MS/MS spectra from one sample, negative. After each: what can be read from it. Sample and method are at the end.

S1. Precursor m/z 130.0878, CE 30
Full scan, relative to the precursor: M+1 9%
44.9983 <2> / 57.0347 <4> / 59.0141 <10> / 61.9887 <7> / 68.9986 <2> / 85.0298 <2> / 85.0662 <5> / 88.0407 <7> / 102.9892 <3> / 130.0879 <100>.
The ion is C6H12NO2-. Observed at 1.5 min.
Fragment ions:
m/z 44.9983 CHO2- (C5H11N lost)
m/z 57.0347 C3H5O- (C3H7NO lost)
m/z 59.0141 C2H3O2- (C4H9N lost)
m/z 68.9986 C3HO2- (C3H11N lost)
m/z 85.0298 C4H5O2- (C2H7N lost)
m/z 85.0662 C5H9O- (CH3NO lost)
m/z 88.0407 C3H6NO2- (C3H6 lost)
m/z 130.0879 C6H12NO2- precursor

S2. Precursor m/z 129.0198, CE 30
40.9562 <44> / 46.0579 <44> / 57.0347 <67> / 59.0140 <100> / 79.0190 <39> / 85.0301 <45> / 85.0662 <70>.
Ion C5H5O4-, likely [M-H]- of C5H6O4; structure open. Observed at 1.2 min.
Possible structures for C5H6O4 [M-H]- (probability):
Itaconic acid, C=C(CC(=O)O)C(=O)O (0.19)
Acetylpyruvic acid, CC(=O)CC(=O)C(=O)O (0.09)
3-hydroxy-3-methyloxolane-2,5-dione, CC1(O)CC(=O)OC1=O (0.04)
O=C1CCC(C(=O)O)O1 (0.04)
not listed (0.64)
Fragment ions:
m/z 57.0347 C3H5O- (C2O3 lost)
m/z 59.0140 C2H3O2- (C3H2O2 lost)
m/z 85.0301 C4H5O2- (CO2 lost)

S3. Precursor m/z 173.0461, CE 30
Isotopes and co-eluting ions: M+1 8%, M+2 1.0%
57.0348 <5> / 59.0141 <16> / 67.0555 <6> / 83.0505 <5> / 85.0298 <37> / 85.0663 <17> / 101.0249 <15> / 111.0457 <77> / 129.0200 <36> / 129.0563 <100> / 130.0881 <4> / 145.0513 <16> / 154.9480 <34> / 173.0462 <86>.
The ion is C7H9O5-. Observed at 1.2 min.
Fragment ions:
m/z 57.0348 C3H5O- (C4H4O4 lost)
m/z 59.0141 C2H3O2- (C5H6O3 lost)
m/z 67.0555 C5H7- (C2H2O5 lost)
m/z 83.0505 C5H7O- (C2H2O4 lost)
m/z 85.0298 C4H5O2- (C3H4O3 lost)
m/z 85.0663 C5H9O- (C2O4 lost)
m/z 101.0249 C4H5O3- (C3H4O2 lost)
m/z 111.0457 C6H7O2- (CH2O3 lost)
m/z 129.0200 C5H5O4- (C2H4O lost)
m/z 129.0563 C6H9O3- (CO2 lost)
m/z 145.0513 C6H9O4- (CO lost)
m/z 173.0462 C7H9O5- precursor

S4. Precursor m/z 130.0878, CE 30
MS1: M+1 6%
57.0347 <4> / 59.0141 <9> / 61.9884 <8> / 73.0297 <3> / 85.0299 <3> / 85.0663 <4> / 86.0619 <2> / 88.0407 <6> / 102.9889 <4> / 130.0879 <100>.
The ion is C6H12NO2-. Observed at 1.5 min.
Fragment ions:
m/z 57.0347 C3H5O- (C3H7NO lost)
m/z 59.0141 C2H3O2- (C4H9N lost)
m/z 73.0297 C3H5O2- (C3H7N lost)
m/z 85.0299 C4H5O2- (C2H7N lost)
m/z 85.0663 C5H9O- (CH3NO lost)
m/z 86.0619 C4H8NO- (C2H4O lost)
m/z 88.0407 C3H6NO2- (C3H6 lost)
m/z 130.0879 C6H12NO2- precursor

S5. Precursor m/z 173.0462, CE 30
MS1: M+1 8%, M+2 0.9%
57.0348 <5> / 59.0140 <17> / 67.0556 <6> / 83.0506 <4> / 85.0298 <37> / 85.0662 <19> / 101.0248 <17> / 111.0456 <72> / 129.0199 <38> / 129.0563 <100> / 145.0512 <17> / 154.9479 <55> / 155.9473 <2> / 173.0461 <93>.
Ion C7H9O5-, likely [M-H]- of C7H10O5; structure open. Observed at 1.3 min.
Possible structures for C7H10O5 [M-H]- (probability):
2-Oxoheptanedioic acid, O=C(O)CCCCC(=O)C(=O)O (0.30)
C=C(C(=O)O)C(O)CCC(=O)O (in silico) (0.05)
2-(2-oxoethyl)pentanedioic acid, O=CCC(CCC(=O)O)C(=O)O (0.04)
O=C(O)CCC1OC(=O)CC1O (in silico) (0.03)
not listed (0.58)
Fragment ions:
m/z 57.0348 C3H5O- (C4H4O4 lost)
m/z 59.0140 C2H3O2- (C5H6O3 lost)
m/z 67.0556 C5H7- (C2H2O5 lost)
m/z 83.0506 C5H7O- (C2H2O4 lost)
m/z 85.0298 C4H5O2- (C3H4O3 lost)
m/z 85.0662 C5H9O- (C2O4 lost)
m/z 101.0248 C4H5O3- (C3H4O2 lost)
m/z 111.0456 C6H7O2- (CH2O3 lost)
m/z 129.0199 C5H5O4- (C2H4O lost)
m/z 129.0563 C6H9O3- (CO2 lost)
m/z 145.0512 C6H9O4- (CO lost)
m/z 173.0461 C7H9O5- precursor

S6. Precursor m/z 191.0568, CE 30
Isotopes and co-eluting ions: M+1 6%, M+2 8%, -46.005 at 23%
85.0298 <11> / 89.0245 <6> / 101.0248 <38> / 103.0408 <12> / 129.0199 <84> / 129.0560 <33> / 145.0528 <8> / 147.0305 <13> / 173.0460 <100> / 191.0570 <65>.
The ion is C7H11O6-. Observed at 1.2 min.
Fragment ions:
m/z 85.0298 C4H5O2- (C3H6O4 lost)
m/z 89.0245 C3H5O3- (C4H6O3 lost)
m/z 101.0248 C4H5O3- (C3H6O3 lost)
m/z 103.0408 C4H7O3- (C3H4O3 lost)
m/z 129.0199 C5H5O4- (C2H6O2 lost)
m/z 129.0560 C6H9O3- (CH2O3 lost)
m/z 147.0305 C5H7O5- (C2H4O lost)
m/z 173.0460 C7H9O5- (H2O lost)
m/z 191.0570 C7H11O6- precursor

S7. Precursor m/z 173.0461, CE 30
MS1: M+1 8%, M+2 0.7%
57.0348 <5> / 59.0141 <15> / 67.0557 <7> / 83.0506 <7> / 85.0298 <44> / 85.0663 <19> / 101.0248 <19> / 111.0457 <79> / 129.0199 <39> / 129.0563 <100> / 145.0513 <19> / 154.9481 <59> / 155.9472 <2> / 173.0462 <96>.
Ion C7H9O5-, likely [M-H]- of C7H10O5; structure open. Observed at 1.4 min.
Possible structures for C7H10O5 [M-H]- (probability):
2-Oxoheptanedioic acid, O=C(O)CCCCC(=O)C(=O)O (0.30)
C=C(C(=O)O)C(O)CCC(=O)O (in silico) (0.05)
2-(2-oxoethyl)pentanedioic acid, O=CCC(CCC(=O)O)C(=O)O (0.04)
O=C(O)CCC1OC(=O)CC1O (in silico) (0.03)
not listed (0.58)
Fragment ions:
m/z 57.0348 C3H5O- (C4H4O4 lost)
m/z 59.0141 C2H3O2- (C5H6O3 lost)
m/z 67.0557 C5H7- (C2H2O5 lost)
m/z 83.0506 C5H7O- (C2H2O4 lost)
m/z 85.0298 C4H5O2- (C3H4O3 lost)
m/z 85.0663 C5H9O- (C2O4 lost)
m/z 101.0248 C4H5O3- (C3H4O2 lost)
m/z 111.0457 C6H7O2- (CH2O3 lost)
m/z 129.0199 C5H5O4- (C2H4O lost)
m/z 129.0563 C6H9O3- (CO2 lost)
m/z 145.0513 C6H9O4- (CO lost)
m/z 173.0462 C7H9O5- precursor

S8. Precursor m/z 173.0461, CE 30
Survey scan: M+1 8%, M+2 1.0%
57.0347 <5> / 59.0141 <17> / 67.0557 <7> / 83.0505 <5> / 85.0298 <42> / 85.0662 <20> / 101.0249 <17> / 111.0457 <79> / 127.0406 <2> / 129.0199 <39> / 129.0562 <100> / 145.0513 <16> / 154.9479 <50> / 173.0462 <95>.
Ion C7H9O5-, likely [M-H]- of C7H10O5; structure open. Observed at 1.4 min.
Possible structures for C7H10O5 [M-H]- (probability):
2-Oxoheptanedioic acid, O=C(O)CCCCC(=O)C(=O)O (0.30)
C=C(C(=O)O)C(O)CCC(=O)O (in silico) (0.05)
2-(2-oxoethyl)pentanedioic acid, O=CCC(CCC(=O)O)C(=O)O (0.04)
O=C(O)CCC1OC(=O)CC1O (in silico) (0.03)
not listed (0.58)
Fragment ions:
m/z 57.0347 C3H5O- (C4H4O4 lost)
m/z 59.0141 C2H3O2- (C5H6O3 lost)
m/z 67.0557 C5H7- (C2H2O5 lost)
m/z 83.0505 C5H7O- (C2H2O4 lost)
m/z 85.0298 C4H5O2- (C3H4O3 lost)
m/z 85.0662 C5H9O- (C2O4 lost)
m/z 101.0249 C4H5O3- (C3H4O2 lost)
m/z 111.0457 C6H7O2- (CH2O3 lost)
m/z 129.0199 C5H5O4- (C2H4O lost)
m/z 129.0562 C6H9O3- (CO2 lost)
m/z 145.0513 C6H9O4- (CO lost)
m/z 173.0462 C7H9O5- precursor

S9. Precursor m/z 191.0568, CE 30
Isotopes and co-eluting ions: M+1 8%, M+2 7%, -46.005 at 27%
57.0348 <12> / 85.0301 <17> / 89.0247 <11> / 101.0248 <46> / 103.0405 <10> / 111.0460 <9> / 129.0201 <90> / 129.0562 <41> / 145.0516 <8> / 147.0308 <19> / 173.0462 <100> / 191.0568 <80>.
The ion is C7H11O6-. Observed at 1.3 min.
Fragment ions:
m/z 57.0348 C3H5O- (C4H6O5 lost)
m/z 85.0301 C4H5O2- (C3H6O4 lost)
m/z 89.0247 C3H5O3- (C4H6O3 lost)
m/z 101.0248 C4H5O3- (C3H6O3 lost)
m/z 103.0405 C4H7O3- (C3H4O3 lost)
m/z 111.0460 C6H7O2- (CH4O4 lost)
m/z 129.0201 C5H5O4- (C2H6O2 lost)
m/z 129.0562 C6H9O3- (CH2O3 lost)
m/z 145.0516 C6H9O4- (CH2O2 lost)
m/z 147.0308 C5H7O5- (C2H4O lost)
m/z 173.0462 C7H9O5- (H2O lost)
m/z 191.0568 C7H11O6- precursor

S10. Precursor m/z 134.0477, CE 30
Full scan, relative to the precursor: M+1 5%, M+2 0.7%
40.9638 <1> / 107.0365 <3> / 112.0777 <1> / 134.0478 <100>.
Ion C5H4N5-, likely [M-H]- of C5H5N5; structure open. Observed at 1.1 min.
Possible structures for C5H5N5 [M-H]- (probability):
Adenine, Nc1nc[nH]c2ncnc1-2 (0.48)
1H-Pyrazolo[3,4-d]pyrimidin-4-amine, Nc1ncnc2[nH]ncc12 (0.04)
not listed (0.48)
Fragment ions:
m/z 107.0365 C4H3N4- (HCN lost)
m/z 134.0478 C5H4N5- precursor

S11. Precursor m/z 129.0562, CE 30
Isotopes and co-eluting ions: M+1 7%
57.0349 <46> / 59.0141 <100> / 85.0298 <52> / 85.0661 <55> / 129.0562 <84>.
The ion is C6H9O3-. Observed at 1.4 min.
Fragment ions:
m/z 57.0349 C3H5O- (C3H4O2 lost)
m/z 59.0141 C2H3O2- (C4H6O lost)
m/z 85.0298 C4H5O2- (C2H4O lost)
m/z 85.0661 C5H9O- (CO2 lost)
m/z 129.0562 C6H9O3- precursor

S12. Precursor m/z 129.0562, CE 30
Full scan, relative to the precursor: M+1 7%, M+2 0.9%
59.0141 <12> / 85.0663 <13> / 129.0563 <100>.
The ion is C6H9O3-. Observed at 1.3 min.
Fragment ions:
m/z 59.0141 C2H3O2- (C4H6O lost)
m/z 85.0663 C5H9O- (CO2 lost)
m/z 129.0563 C6H9O3- precursor

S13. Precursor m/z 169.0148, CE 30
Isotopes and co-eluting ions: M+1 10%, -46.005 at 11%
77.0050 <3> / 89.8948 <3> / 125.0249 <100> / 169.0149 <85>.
The ion is C7H5O5-. Observed at 1.5 min.
Fragment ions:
m/z 125.0249 C6H5O3- (CO2 lost)
m/z 169.0149 C7H5O5- precursor

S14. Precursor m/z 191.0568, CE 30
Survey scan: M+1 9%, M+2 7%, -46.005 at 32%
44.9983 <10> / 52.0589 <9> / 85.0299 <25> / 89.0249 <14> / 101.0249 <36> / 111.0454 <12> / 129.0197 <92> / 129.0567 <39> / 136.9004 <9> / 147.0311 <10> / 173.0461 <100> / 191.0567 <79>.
The ion is C7H11O6-. Observed at 1.1 min.
Fragment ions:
m/z 44.9983 CHO2- (C6H10O4 lost)
m/z 85.0299 C4H5O2- (C3H6O4 lost)
m/z 89.0249 C3H5O3- (C4H6O3 lost)
m/z 101.0249 C4H5O3- (C3H6O3 lost)
m/z 111.0454 C6H7O2- (CH4O4 lost)
m/z 129.0197 C5H5O4- (C2H6O2 lost)
m/z 129.0567 C6H9O3- (CH2O3 lost)
m/z 147.0311 C5H7O5- (C2H4O lost)
m/z 173.0461 C7H9O5- (H2O lost)
m/z 191.0567 C7H11O6- precursor

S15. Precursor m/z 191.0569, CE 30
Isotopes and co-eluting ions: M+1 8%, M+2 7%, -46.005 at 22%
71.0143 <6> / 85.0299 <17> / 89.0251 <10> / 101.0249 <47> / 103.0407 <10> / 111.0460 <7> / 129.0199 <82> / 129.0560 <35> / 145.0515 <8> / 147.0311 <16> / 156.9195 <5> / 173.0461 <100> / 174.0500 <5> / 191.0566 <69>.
The ion is C7H11O6-. Observed at 1.4 min.
Fragment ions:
m/z 71.0143 C3H3O2- (C4H8O4 lost)
m/z 85.0299 C4H5O2- (C3H6O4 lost)
m/z 89.0251 C3H5O3- (C4H6O3 lost)
m/z 101.0249 C4H5O3- (C3H6O3 lost)
m/z 103.0407 C4H7O3- (C3H4O3 lost)
m/z 111.0460 C6H7O2- (CH4O4 lost)
m/z 129.0199 C5H5O4- (C2H6O2 lost)
m/z 129.0560 C6H9O3- (CH2O3 lost)
m/z 145.0515 C6H9O4- (CH2O2 lost)
m/z 147.0311 C5H7O5- (C2H4O lost)
m/z 173.0461 C7H9O5- (H2O lost)
m/z 191.0566 C7H11O6- precursor

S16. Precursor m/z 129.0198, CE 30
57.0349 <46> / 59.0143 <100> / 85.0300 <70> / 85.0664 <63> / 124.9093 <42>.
Ion C5H5O4-, likely [M-H]- of C5H6O4; structure open. Observed at 1.4 min.
Possible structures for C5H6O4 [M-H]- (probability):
Itaconic acid, C=C(CC(=O)O)C(=O)O (0.19)
Acetylpyruvic acid, CC(=O)CC(=O)C(=O)O (0.09)
3-hydroxy-3-methyloxolane-2,5-dione, CC1(O)CC(=O)OC1=O (0.04)
O=C1CCC(C(=O)O)O1 (0.04)
not listed (0.64)
Fragment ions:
m/z 57.0349 C3H5O- (C2O3 lost)
m/z 59.0143 C2H3O2- (C3H2O2 lost)
m/z 85.0300 C4H5O2- (CO2 lost)

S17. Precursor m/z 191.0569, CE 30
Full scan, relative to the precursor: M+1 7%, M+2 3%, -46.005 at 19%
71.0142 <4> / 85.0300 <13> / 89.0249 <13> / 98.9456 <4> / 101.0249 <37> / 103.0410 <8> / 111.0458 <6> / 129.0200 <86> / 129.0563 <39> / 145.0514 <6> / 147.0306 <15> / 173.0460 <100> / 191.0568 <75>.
The ion is C7H11O6-. Observed at 1.5 min.
Fragment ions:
m/z 85.0300 C4H5O2- (C3H6O4 lost)
m/z 89.0249 C3H5O3- (C4H6O3 lost)
m/z 101.0249 C4H5O3- (C3H6O3 lost)
m/z 103.0410 C4H7O3- (C3H4O3 lost)
m/z 111.0458 C6H7O2- (CH4O4 lost)
m/z 129.0200 C5H5O4- (C2H6O2 lost)
m/z 129.0563 C6H9O3- (CH2O3 lost)
m/z 145.0514 C6H9O4- (CH2O2 lost)
m/z 147.0306 C5H7O5- (C2H4O lost)
m/z 173.0460 C7H9O5- (H2O lost)
m/z 191.0568 C7H11O6- precursor

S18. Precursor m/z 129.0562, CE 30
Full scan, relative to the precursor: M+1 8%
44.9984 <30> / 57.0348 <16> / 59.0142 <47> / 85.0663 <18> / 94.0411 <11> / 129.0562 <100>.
The ion is C6H9O3-. Observed at 1.2 min.
Fragment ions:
m/z 44.9984 CHO2- (C5H8O lost)
m/z 57.0348 C3H5O- (C3H4O2 lost)
m/z 59.0142 C2H3O2- (C4H6O lost)
m/z 85.0663 C5H9O- (CO2 lost)
m/z 129.0562 C6H9O3- precursor

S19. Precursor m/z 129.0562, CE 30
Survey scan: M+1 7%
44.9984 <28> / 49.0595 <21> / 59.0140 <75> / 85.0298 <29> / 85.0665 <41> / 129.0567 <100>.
The ion is C6H9O3-. Observed at 1.3 min.
Fragment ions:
m/z 44.9984 CHO2- (C5H8O lost)
m/z 59.0140 C2H3O2- (C4H6O lost)
m/z 85.0298 C4H5O2- (C2H4O lost)
m/z 85.0665 C5H9O- (CO2 lost)
m/z 129.0567 C6H9O3- precursor

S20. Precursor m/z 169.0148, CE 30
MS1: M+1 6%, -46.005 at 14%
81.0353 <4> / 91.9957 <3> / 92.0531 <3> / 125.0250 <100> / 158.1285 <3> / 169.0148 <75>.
The ion is C7H5O5-. Observed at 1.3 min.
Fragment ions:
m/z 125.0250 C6H5O3- (CO2 lost)
m/z 169.0148 C7H5O5- precursor

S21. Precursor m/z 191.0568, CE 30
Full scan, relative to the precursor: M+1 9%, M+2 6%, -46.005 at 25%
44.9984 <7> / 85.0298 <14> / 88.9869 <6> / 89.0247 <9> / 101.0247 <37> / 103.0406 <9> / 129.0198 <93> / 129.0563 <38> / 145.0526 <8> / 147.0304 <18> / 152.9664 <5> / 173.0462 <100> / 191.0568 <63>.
The ion is C7H11O6-. Observed at 1.2 min.
Fragment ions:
m/z 44.9984 CHO2- (C6H10O4 lost)
m/z 85.0298 C4H5O2- (C3H6O4 lost)
m/z 89.0247 C3H5O3- (C4H6O3 lost)
m/z 101.0247 C4H5O3- (C3H6O3 lost)
m/z 103.0406 C4H7O3- (C3H4O3 lost)
m/z 129.0198 C5H5O4- (C2H6O2 lost)
m/z 129.0563 C6H9O3- (CH2O3 lost)
m/z 147.0304 C5H7O5- (C2H4O lost)
m/z 173.0462 C7H9O5- (H2O lost)
m/z 191.0568 C7H11O6- precursor

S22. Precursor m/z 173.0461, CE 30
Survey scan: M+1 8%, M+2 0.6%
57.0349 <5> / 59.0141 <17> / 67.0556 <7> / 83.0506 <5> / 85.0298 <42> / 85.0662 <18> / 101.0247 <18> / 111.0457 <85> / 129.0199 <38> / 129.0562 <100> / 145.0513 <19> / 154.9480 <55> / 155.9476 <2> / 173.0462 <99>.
Ion C7H9O5-, likely [M-H]- of C7H10O5; structure open. Observed at 1.5 min.
Possible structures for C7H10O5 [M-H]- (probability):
2-Oxoheptanedioic acid, O=C(O)CCCCC(=O)C(=O)O (0.30)
C=C(C(=O)O)C(O)CCC(=O)O (in silico) (0.05)
2-(2-oxoethyl)pentanedioic acid, O=CCC(CCC(=O)O)C(=O)O (0.04)
O=C(O)CCC1OC(=O)CC1O (in silico) (0.03)
not listed (0.58)
Fragment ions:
m/z 57.0349 C3H5O- (C4H4O4 lost)
m/z 59.0141 C2H3O2- (C5H6O3 lost)
m/z 67.0556 C5H7- (C2H2O5 lost)
m/z 83.0506 C5H7O- (C2H2O4 lost)
m/z 85.0298 C4H5O2- (C3H4O3 lost)
m/z 85.0662 C5H9O- (C2O4 lost)
m/z 101.0247 C4H5O3- (C3H4O2 lost)
m/z 111.0457 C6H7O2- (CH2O3 lost)
m/z 129.0199 C5H5O4- (C2H4O lost)
m/z 129.0562 C6H9O3- (CO2 lost)
m/z 145.0513 C6H9O4- (CO lost)
m/z 173.0462 C7H9O5- precursor

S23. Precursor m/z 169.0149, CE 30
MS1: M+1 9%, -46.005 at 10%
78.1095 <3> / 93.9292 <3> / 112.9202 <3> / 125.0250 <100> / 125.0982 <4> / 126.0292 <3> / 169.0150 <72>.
The ion is C7H5O5-. Observed at 1.3 min.
Fragment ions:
m/z 125.0250 C6H5O3- (CO2 lost)
m/z 169.0150 C7H5O5- precursor

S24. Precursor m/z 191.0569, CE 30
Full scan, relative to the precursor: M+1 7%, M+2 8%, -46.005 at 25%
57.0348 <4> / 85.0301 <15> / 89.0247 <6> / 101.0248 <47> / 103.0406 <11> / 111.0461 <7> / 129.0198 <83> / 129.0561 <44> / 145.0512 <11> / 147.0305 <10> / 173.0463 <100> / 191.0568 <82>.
The ion is C7H11O6-. Observed at 1.4 min.
Fragment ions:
m/z 57.0348 C3H5O- (C4H6O5 lost)
m/z 85.0301 C4H5O2- (C3H6O4 lost)
m/z 89.0247 C3H5O3- (C4H6O3 lost)
m/z 101.0248 C4H5O3- (C3H6O3 lost)
m/z 103.0406 C4H7O3- (C3H4O3 lost)
m/z 111.0461 C6H7O2- (CH4O4 lost)
m/z 129.0198 C5H5O4- (C2H6O2 lost)
m/z 129.0561 C6H9O3- (CH2O3 lost)
m/z 145.0512 C6H9O4- (CH2O2 lost)
m/z 147.0305 C5H7O5- (C2H4O lost)
m/z 173.0463 C7H9O5- (H2O lost)
m/z 191.0568 C7H11O6- precursor

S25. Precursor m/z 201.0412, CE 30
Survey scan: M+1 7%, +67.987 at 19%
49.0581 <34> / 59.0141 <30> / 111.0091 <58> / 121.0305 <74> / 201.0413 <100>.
The ion is C8H9O6-. Observed at 1.3 min.
Possible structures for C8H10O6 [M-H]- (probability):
6-ethynyl-3,4,5-trihydroxyoxane-2-carboxylic acid, C#CC1OC(C(=O)O)C(O)C(O)C1O (0.14)
COC1C(=O)OC2C(OC)C(=O)OC12 (0.07)
CC(=O)OC1C=COC(C(=O)O)C1O (0.07)
not listed (0.72)
Fragment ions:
m/z 59.0141 C2H3O2- (C6H6O4 lost)
m/z 111.0091 C5H3O3- (C3H6O3 lost)
m/z 121.0305 C7H5O2- (CH4O4 lost)
m/z 201.0413 C8H9O6- precursor

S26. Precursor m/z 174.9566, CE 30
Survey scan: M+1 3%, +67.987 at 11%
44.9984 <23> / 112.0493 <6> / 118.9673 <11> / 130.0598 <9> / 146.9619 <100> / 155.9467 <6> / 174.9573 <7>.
The ion is CH3O8S-. Possibly formed in the source. Observed at 1.2 min.
Fragment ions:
m/z 44.9984 CHO2- (H2O6S lost)
m/z 146.9619 H3O7S- (CO lost)
m/z 174.9573 CH3O8S- precursor

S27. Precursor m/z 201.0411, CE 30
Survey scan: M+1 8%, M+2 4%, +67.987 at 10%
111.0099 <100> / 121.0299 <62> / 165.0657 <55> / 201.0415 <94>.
The ion is C8H9O6-. Observed at 1.2 min.
Possible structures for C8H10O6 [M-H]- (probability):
Ethyl aconitate, CCOC(=O)C=C(CC(=O)O)C(=O)O (0.09)
2-(3-ethoxy-3-oxopropylidene)propanedioic acid, CCOC(=O)CC=C(C(=O)O)C(=O)O (0.03)
2-(1,2-dihydroxypropyl)-1,3-dioxepine-4,7-dione, CC(O)C(O)C1OC(=O)C=CC(=O)O1 (0.03)
not listed (0.85)
Fragment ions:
m/z 111.0099 C5H3O3- (C3H6O3 lost)
m/z 121.0299 C7H5O2- (CH4O4 lost)
m/z 201.0415 C8H9O6- precursor

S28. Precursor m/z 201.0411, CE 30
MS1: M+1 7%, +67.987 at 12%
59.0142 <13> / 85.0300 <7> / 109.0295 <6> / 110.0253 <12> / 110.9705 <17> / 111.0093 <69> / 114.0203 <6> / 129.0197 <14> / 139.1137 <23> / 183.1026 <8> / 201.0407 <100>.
The ion is C8H9O6-. Observed at 1.1 min.
Possible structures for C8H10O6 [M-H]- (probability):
3-ethoxycarbonylpent-2-enedioic acid, CCOC(=O)C(=CC(=O)O)CC(=O)O (0.16)
not listed (0.84)
Fragment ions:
m/z 59.0142 C2H3O2- (C6H6O4 lost)
m/z 85.0300 C4H5O2- (C4H4O4 lost)
m/z 109.0295 C6H5O2- (C2H4O4 lost)
m/z 111.0093 C5H3O3- (C3H6O3 lost)
m/z 129.0197 C5H5O4- (C3H4O2 lost)
m/z 201.0407 C8H9O6- precursor

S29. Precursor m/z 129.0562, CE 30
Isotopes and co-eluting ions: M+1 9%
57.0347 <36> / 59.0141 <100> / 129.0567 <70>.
The ion is C6H9O3-. Observed at 1.5 min.
Fragment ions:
m/z 57.0347 C3H5O- (C3H4O2 lost)
m/z 59.0141 C2H3O2- (C4H6O lost)
m/z 129.0567 C6H9O3- precursor

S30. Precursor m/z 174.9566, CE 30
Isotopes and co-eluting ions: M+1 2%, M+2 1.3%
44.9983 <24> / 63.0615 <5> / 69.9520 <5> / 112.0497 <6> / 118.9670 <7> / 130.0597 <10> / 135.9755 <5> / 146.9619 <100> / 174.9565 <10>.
The ion is CH3O8S-. Possibly formed in the source. Observed at 1.1 min.
Fragment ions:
m/z 44.9983 CHO2- (H2O6S lost)
m/z 146.9619 H3O7S- (CO lost)
m/z 174.9565 CH3O8S- precursor

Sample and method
Mass spectrometer: Thermo Orbitrap Exploris 120
Material: sterilized milk culture
Group: thermophile
Treatment: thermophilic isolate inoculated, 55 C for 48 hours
Strain: isolate DR1
Method: negative ion mode
Run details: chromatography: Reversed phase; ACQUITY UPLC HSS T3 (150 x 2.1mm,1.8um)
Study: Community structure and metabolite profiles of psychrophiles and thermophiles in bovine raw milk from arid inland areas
